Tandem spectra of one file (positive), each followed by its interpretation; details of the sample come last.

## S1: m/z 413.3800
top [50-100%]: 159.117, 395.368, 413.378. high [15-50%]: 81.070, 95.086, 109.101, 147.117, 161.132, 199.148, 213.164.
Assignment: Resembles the [M+H-H2O]+ spectrum of 7alpha-Hydroxycholesterol (CC(C)CCCC(C)C1CCC2C3C(O)C=C4CC(O)CCC4(C)C3CCC12C, m/z 385.3465); the precursor differs by +C2H4. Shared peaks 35, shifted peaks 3. That gives C29H49O+. RT 6.3 min.
Peak formulas, by exact mass: 81.070 = C6H9+; 95.086 = C7H11+; 109.101 = C8H13+; 147.117 = C11H15+; 159.117 = C12H15+; 161.132 = C12H17+; 199.148 = C15H19+; 213.164 = C16H21+; 395.368 = C29H47+ loss of H2O; 413.378 = precursor

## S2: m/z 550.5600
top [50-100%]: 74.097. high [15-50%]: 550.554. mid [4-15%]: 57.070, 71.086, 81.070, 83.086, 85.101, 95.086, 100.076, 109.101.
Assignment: Composition C36H72NO2+; not identified further. RT 6.3 min.
Peak formulas, by exact mass: 57.070 = C4H9+; 71.086 = C5H11+; 74.097 = C4H12N+; 81.070 = C6H9+; 83.086 = C6H11+; 85.101 = C6H13+; 95.086 = C7H11+; 100.076 = C5H10NO+; 109.101 = C8H13+; 550.554 = precursor

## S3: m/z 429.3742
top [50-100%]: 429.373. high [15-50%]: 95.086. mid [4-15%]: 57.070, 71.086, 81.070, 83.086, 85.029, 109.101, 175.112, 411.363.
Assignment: Level 3: related to the [M+H-H2O]+ ion of cholestan-6-oxo-3,5-diol (LMST01010126), CC(C)CCCC(C)C1CCC2C3CC(=O)C4(O)CC(O)CCC4(C)C3CCC12C, with +C2H4 (+28.0313 Da). 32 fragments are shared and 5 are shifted. Ion formula C29H49O2+. Treat the relationship as a lead only. RT 6.3 min.
Peak formulas, by exact mass: 57.070 = C4H9+; 71.086 = C5H11+; 81.070 = C6H9+; 83.086 = C6H11+; 95.086 = C7H11+; 109.101 = C8H13+; 175.112 = C12H15O+; 411.363 = C29H47O+ loss of H2O; 429.373 = precursor

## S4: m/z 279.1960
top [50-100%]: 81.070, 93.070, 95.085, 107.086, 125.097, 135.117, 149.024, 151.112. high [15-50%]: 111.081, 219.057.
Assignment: Composition C17H27O3+; not identified further. RT 6.4 min.
Peak formulas, by exact mass: 81.070 = C6H9+ loss of C11H18O3; 93.070 = C7H9+ loss of C10H18O3; 95.085 = C7H11+ loss of C10H16O3; 107.086 = C8H11+ loss of C9H16O3; 111.081 = C7H11O+ loss of C10H16O2; 135.117 = C10H15+ loss of C7H12O3; 151.112 = C10H15O+ loss of C7H12O2

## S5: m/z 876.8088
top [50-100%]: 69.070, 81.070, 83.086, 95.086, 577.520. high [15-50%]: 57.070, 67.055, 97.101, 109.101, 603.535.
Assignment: Ion C55H106NO6+, likely [M+NH4]+ of C55H102O6; structure open. Likely class: Glycerolipids. RT 6.4 min.
Peak formulas, by exact mass: 57.070 = C4H9+; 67.055 = C5H7+; 69.070 = C5H9+; 81.070 = C6H9+; 83.086 = C6H11+; 95.086 = C7H11+; 97.101 = C7H13+; 109.101 = C8H13+; 577.520 = C37H69O4+; 603.535 = C39H71O4+

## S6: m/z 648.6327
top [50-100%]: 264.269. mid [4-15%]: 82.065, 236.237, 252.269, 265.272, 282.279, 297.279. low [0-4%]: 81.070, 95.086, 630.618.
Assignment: Cer 18:1;O2/24:1, C42H81NO3, [M+H]+; ceramide by its class-specific fragments. RT 6.4 min.
Peak formulas, by exact mass: 82.065 = C5H8N+; 236.237 = C16H30N+; 252.269 = C17H34N+; 264.269 = C18H34N+; 282.279 = C18H36NO+; 297.279 = C19H37O2+

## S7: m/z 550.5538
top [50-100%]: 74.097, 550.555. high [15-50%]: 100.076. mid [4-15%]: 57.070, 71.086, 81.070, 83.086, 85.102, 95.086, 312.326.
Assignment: Composition C36H72NO2+; not identified further. RT 6.5 min.
Peak formulas, by exact mass: 57.070 = C4H9+; 71.086 = C5H11+; 74.097 = C4H12N+; 81.070 = C6H9+; 83.086 = C6H11+; 85.102 = C6H13+; 95.086 = C7H11+; 100.076 = C5H10NO+; 312.326 = C20H42NO+; 550.555 = precursor

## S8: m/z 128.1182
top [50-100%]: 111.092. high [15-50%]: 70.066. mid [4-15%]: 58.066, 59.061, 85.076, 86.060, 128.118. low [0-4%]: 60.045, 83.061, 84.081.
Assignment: Composition C6H14N3+; not identified further. RT 6.5 min.
Peak formulas, by exact mass: 58.066 = C3H8N+ loss of C3H6N2; 59.061 = C2H7N2+ loss of C4H7N; 70.066 = C4H8N+ loss of C2H6N2; 85.076 = C4H9N2+ loss of C2H5N; 111.092 = C6H11N2+ loss of NH3; 128.118 = precursor
Structure candidates for C6H13N3 [M+H]+, most likely first: 2-(2-methyl-4,5-dihydroimidazol-1-yl)ethanamine, CC1=NCCN1CCN 10%; something else 90%

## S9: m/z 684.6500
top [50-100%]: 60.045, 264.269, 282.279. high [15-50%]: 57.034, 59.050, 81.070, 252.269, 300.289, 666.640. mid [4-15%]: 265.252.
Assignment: Composition C42H86NO5+; not identified further. This ion alone may not settle the call. RT 6.5 min.
Peak formulas, by exact mass: 57.034 = C3H5O+; 59.050 = C3H7O+; 60.045 = C2H6NO+; 81.070 = C6H9+; 252.269 = C17H34N+; 264.269 = C18H34N+; 265.252 = C18H33O+; 282.279 = C18H36NO+; 300.289 = C18H38NO2+; 666.640 = C42H84NO4+ loss of H2O

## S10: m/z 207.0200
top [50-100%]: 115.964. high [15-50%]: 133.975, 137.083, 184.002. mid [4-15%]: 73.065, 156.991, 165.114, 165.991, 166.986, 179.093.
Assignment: Unassigned. RT 6.6 min.

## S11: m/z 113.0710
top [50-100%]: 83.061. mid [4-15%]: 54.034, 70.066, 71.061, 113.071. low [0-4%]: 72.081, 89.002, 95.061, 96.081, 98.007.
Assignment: Composition C5H9N2O+; not identified further. RT 6.6 min.
Peak formulas, by exact mass: 54.034 = C3H4N+ loss of C2H5NO; 70.066 = C4H8N+ loss of HNCO; 71.061 = C3H7N2+ loss of C2H2O; 83.061 = C4H7N2+ loss of CH2O; 113.071 = precursor
Structure candidates for C5H8N2O [M+H]+, most likely first: 2H-pyrimidin-1-ylmethanol, OCN1C=CC=NC1 24%; N#CCCN1COC1 (in silico) 3%; something else 73%

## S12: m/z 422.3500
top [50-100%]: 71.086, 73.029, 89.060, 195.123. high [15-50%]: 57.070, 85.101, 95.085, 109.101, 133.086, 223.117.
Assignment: Ion C22H48NO6+, likely [M+NH4]+ of C22H44O6; structure open. Likely class: Carboxylic acids and derivatives. RT 6.7 min.
Peak formulas, by exact mass: 57.070 = C4H9+; 71.086 = C5H11+; 73.029 = C3H5O2+; 85.101 = C6H13+; 95.085 = C7H11+; 109.101 = C8H13+; 195.123 = C8H19O5+; 223.117 = C9H19O6+ loss of C13H29N
Structure candidates for C22H44O6 [M+NH4]+, most likely first: CCCCCCCCCCCCCOCCOCCOCCOCCOC=O (in silico) 20%; something else 80%

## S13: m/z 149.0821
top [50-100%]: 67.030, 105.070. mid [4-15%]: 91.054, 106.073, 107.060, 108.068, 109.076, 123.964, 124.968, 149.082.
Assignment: Composition C7H9N4+; not identified further. RT 6.7 min.
Peak formulas, by exact mass: 67.030 = C3H3N2+ loss of C4H6N2; 107.060 = C6H7N2+ loss of CH2N2; 108.068 = C6H8N2+•; 109.076 = C6H9N2+ loss of CN2; 149.082 = precursor
Structure candidates for C7H8N4 [M+H]+, most likely first: (2,6-dimethylpyrimidin-4-yl)cyanamide, Cc1cc(NC#N)nc(C)n1 44%; (4,6-Dimethylpyrimidin-2-yl)cyanamide, Cc1cc(C)nc(NC#N)n1 12%; 5,7-dimethyl-[1,2,4]triazolo[1,5-a]pyrimidine, Cc1cc(C)n2ncnc2n1 9%; something else 35%

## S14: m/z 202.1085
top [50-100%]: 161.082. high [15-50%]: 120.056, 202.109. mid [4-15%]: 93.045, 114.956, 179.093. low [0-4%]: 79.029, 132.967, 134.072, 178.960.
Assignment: Composition C10H12N5+; not identified further. RT 6.7 min.
Peak formulas, by exact mass: 93.045 = C5H5N2+ loss of C5H7N3; 120.056 = C6H6N3+ loss of C4H6N2; 161.082 = C8H9N4+ loss of C2H3N; 202.109 = precursor

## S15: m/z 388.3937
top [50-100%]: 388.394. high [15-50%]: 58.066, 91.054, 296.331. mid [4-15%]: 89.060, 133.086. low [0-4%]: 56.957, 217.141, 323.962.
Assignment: [M]+ of C27H50N: N-Benzyldimethylstearyl ammonium, CCCCCCCCCCCCCCCCCC[N+](C)(C)Cc1ccccc1, or an isomer much like it. Likely class: Benzene and substituted derivatives. RT 6.8 min.
Peak formulas, by exact mass: 58.066 = C3H8N+; 91.054 = C7H7+; 296.331 = C20H42N+ loss of C7H8; 388.394 = precursor
Structure candidates for C27H50N [M]+, most likely first: N-Benzyldimethylstearyl ammonium, CCCCCCCCCCCCCCCCCC[N+](C)(C)Cc1ccccc1 95%; something else 5%

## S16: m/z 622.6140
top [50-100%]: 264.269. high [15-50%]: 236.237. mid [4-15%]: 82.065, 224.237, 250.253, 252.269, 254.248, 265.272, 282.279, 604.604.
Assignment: ceramide; Cer 40:1;O2; C40H79NO3; [M+H]+. RT 6.8 min.
Peak formulas, by exact mass: 82.065 = C5H8N+; 224.237 = C15H30N+; 236.237 = C16H30N+; 250.253 = C17H32N+; 252.269 = C17H34N+; 254.248 = C16H32NO+; 264.269 = C18H34N+; 282.279 = C18H36NO+; 604.604 = C40H78NO2+ loss of H2O

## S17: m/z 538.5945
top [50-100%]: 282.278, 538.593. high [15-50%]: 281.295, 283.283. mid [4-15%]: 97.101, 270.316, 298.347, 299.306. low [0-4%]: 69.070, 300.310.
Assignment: Unknown. RT 6.9 min.

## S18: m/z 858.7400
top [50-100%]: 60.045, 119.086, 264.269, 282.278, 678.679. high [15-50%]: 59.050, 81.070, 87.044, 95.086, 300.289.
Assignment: Ion C50H100NO9+, likely [M+H]+ of C50H99NO9; structure open. RT 6.9 min.
Peak formulas, by exact mass: 59.050 = C3H7O+; 60.045 = C2H6NO+; 81.070 = C6H9+; 87.044 = C4H7O2+; 95.086 = C7H11+; 119.086 = C9H11+; 264.269 = C18H34N+; 282.278 = C18H36NO+; 300.289 = C18H38NO2+; 678.679 = C44H88NO3+ loss of C6H12O6

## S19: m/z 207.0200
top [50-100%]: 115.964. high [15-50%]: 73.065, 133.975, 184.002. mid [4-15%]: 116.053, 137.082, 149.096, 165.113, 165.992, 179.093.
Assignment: Not annotated. RT 7.0 min.

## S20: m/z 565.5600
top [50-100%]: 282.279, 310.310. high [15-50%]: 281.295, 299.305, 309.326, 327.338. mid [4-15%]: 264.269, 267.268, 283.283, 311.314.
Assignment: No annotation. RT 7.1 min.

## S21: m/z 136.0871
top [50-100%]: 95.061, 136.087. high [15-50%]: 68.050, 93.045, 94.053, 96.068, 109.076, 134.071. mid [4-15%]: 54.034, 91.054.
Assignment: Composition C7H10N3+; not identified further. RT 7.1 min.
Peak formulas, by exact mass: 54.034 = C3H4N+ loss of C4H6N2; 68.050 = C4H6N+ loss of C3H4N2; 93.045 = C5H5N2+ loss of C2H5N; 94.053 = C5H6N2+•; 95.061 = C5H7N2+ loss of C2H3N; 109.076 = C6H9N2+ loss of HCN; 136.087 = precursor

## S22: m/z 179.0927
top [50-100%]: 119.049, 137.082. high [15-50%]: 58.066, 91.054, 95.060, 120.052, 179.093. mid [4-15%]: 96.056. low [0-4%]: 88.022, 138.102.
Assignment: Composition C8H11N4O+; not identified further. RT 7.1 min.
Peak formulas, by exact mass: 58.066 = C3H8N+ loss of C5H3N3O; 95.060 = C5H7N2+ loss of C3H4N2O; 96.056 = C4H6N3+ loss of C4H5NO; 137.082 = C6H9N4+ loss of C2H2O; 179.093 = precursor

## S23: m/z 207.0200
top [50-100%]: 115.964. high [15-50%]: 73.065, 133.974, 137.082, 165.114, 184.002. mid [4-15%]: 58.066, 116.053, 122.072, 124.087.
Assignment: No annotation. RT 7.2 min.

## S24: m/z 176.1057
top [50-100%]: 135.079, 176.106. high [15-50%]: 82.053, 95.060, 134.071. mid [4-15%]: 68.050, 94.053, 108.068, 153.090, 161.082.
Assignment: No confident match or formula. RT 7.2 min.

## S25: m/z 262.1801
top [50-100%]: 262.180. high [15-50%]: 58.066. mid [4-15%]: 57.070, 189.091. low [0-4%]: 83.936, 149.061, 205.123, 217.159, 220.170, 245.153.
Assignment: Composition C16H24NO2+; not identified further. RT 7.2 min.
Peak formulas, by exact mass: 57.070 = C4H9+; 58.066 = C3H8N+; 149.061 = C9H9O2+ loss of C7H15N; 189.091 = C12H13O2+ loss of C4H11N; 205.123 = C13H17O2+ loss of C3H7N; 217.159 = C15H21O+ loss of CH3NO; 220.170 = C14H22NO+ loss of C2H2O; 245.153 = C16H21O2+ loss of NH3; 262.180 = precursor

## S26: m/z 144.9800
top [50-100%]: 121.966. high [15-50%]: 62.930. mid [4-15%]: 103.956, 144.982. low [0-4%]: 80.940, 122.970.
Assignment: No confident match or formula. RT 7.4 min.

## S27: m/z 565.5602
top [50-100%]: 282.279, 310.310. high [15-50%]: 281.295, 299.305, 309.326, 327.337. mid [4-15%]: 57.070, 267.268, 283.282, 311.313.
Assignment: No annotation. RT 7.4 min.

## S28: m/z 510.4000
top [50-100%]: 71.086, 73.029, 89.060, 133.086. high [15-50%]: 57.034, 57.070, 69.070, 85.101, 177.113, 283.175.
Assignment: Ion C26H56NO8+, likely [M+NH4]+ of C26H52O8; structure open. RT 7.4 min.
Peak formulas, by exact mass: 57.034 = C3H5O+; 57.070 = C4H9+; 69.070 = C5H9+; 71.086 = C5H11+; 73.029 = C3H5O2+; 85.101 = C6H13+; 89.060 = C4H9O2+; 177.113 = C8H17O4+; 283.175 = C12H27O7+
Structure candidates for C26H52O8 [M+NH4]+, most likely first: CCCCCCCCCCCCCC(=O)OCCOCCOCCOCCOCCOCCO 30%; something else 70%

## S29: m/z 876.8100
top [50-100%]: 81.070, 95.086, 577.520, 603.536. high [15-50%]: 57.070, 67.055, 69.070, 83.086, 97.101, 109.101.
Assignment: Ion C55H106NO6+, likely [M+NH4]+ of C55H102O6; structure open. Likely class: Glycerolipids. RT 7.5 min.
Peak formulas, by exact mass: 57.070 = C4H9+; 67.055 = C5H7+; 69.070 = C5H9+; 81.070 = C6H9+; 83.086 = C6H11+; 95.086 = C7H11+; 97.101 = C7H13+; 109.101 = C8H13+; 577.520 = C37H69O4+; 603.536 = C39H71O4+

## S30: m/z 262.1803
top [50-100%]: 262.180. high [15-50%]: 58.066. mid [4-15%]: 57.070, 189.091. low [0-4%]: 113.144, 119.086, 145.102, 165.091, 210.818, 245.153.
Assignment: Composition C16H24NO2+; not identified further. RT 7.6 min.
Peak formulas, by exact mass: 57.070 = C4H9+; 58.066 = C3H8N+; 119.086 = C9H11+ loss of C7H13NO2; 165.091 = C10H13O2+ loss of C6H11N; 189.091 = C12H13O2+ loss of C4H11N; 245.153 = C16H21O2+ loss of NH3; 262.180 = precursor

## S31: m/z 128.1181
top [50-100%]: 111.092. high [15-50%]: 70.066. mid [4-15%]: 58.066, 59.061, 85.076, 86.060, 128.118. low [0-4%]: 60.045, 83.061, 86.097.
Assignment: Composition C6H14N3+; not identified further. RT 7.6 min.
Peak formulas, by exact mass: 58.066 = C3H8N+ loss of C3H6N2; 59.061 = C2H7N2+ loss of C4H7N; 70.066 = C4H8N+ loss of C2H6N2; 85.076 = C4H9N2+ loss of C2H5N; 111.092 = C6H11N2+ loss of NH3; 128.118 = precursor
Structure candidates for C6H13N3 [M+H]+, most likely first: 2-(2-methyl-4,5-dihydroimidazol-1-yl)ethanamine, CC1=NCCN1CCN 10%; something else 90%

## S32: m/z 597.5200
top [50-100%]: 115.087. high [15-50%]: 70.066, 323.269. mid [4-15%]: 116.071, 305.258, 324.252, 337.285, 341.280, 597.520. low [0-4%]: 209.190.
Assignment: Ion C35H69N2O5+, likely [M+H]+ of C35H68N2O5; structure open. Likely class: Carboxylic acids and derivatives. RT 7.7 min.
Peak formulas, by exact mass: 70.066 = C4H8N+; 115.087 = C5H11N2O+; 116.071 = C5H10NO2+; 305.258 = C19H33N2O+; 323.269 = C19H35N2O2+; 324.252 = C19H34NO3+; 337.285 = C20H37N2O2+; 341.280 = C19H37N2O3+; 597.520 = precursor
Structure candidates for C35H68N2O5 [M+H]+, most likely first: CCCCCCCCCCCCCCCC(=O)OC(CCCCCCCCCCC)CC(=O)NC(CCCN)C(=O)O (in silico) 17%; CCCCCCCCCCCCCCCC(=O)OC(CCCCCC)CCCCCCC(=O)NC(CCCN)C(=O)O 13%; something else 70%

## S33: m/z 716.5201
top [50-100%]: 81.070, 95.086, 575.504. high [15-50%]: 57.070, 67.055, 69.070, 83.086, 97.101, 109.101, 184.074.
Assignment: Composition C39H75NO8P+; not identified further. Likely class: Glycerophospholipids. RT 7.7 min.
Peak formulas, by exact mass: 57.070 = C4H9+; 67.055 = C5H7+; 69.070 = C5H9+; 81.070 = C6H9+; 83.086 = C6H11+; 95.086 = C7H11+; 97.101 = C7H13+; 109.101 = C8H13+; 184.074 = C5H15NO4P+; 575.504 = C37H67O4+ loss of C2H8NO4P

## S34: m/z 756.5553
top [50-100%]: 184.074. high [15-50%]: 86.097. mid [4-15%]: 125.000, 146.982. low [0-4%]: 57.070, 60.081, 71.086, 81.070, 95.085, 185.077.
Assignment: Lipid PC 34:3 (C42H78NO8P, [M+H]+); chains and positions are not fixed. RT 7.7 min.
Peak formulas, by exact mass: 86.097 = C5H12N+; 125.000 = C2H6O4P+; 184.074 = C5H15NO4P+

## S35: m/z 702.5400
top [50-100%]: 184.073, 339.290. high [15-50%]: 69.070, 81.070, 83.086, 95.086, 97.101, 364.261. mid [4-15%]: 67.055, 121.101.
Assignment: Composition C39H77NO7P+; not identified further. Likely class: Glycerophospholipids. RT 7.7 min.
Peak formulas, by exact mass: 67.055 = C5H7+; 69.070 = C5H9+; 81.070 = C6H9+; 83.086 = C6H11+; 95.086 = C7H11+; 97.101 = C7H13+; 184.073 = C5H15NO4P+; 339.290 = C21H39O3+

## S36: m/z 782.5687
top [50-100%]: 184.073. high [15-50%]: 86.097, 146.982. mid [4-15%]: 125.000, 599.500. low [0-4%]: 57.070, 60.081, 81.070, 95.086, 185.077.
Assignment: Composition C42H82NNaO8P+; not identified further. Likely class: Glycerophospholipids. RT 7.7 min.
Peak formulas, by exact mass: 86.097 = C5H12N+; 146.982 = C2H5NaO4P+

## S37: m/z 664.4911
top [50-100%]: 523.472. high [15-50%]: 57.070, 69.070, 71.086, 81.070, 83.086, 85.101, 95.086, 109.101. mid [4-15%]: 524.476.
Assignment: [M+H]+ of PE 30:0, C35H70NO8P (rule-based lipid annotation). RT 7.7 min.
Peak formulas, by exact mass: 57.070 = C4H9+; 69.070 = C5H9+; 71.086 = C5H11+; 81.070 = C6H9+; 83.086 = C6H11+; 85.101 = C6H13+; 95.086 = C7H11+; 109.101 = C8H13+; 523.472 = C33H63O4+ loss of C2H8NO4P

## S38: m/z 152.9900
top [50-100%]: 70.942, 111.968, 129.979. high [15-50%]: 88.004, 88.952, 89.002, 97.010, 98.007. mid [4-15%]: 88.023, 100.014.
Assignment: No annotation. RT 7.8 min.

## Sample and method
Organism: Homo sapiens
Acquired on: Q Exactive
Run details: clinical group: healthy; extract: ethanol-water (9:1); method: C18 positive ESI, Q Exactive; material: vagina
Study: Amerindians UrbanizationGradient
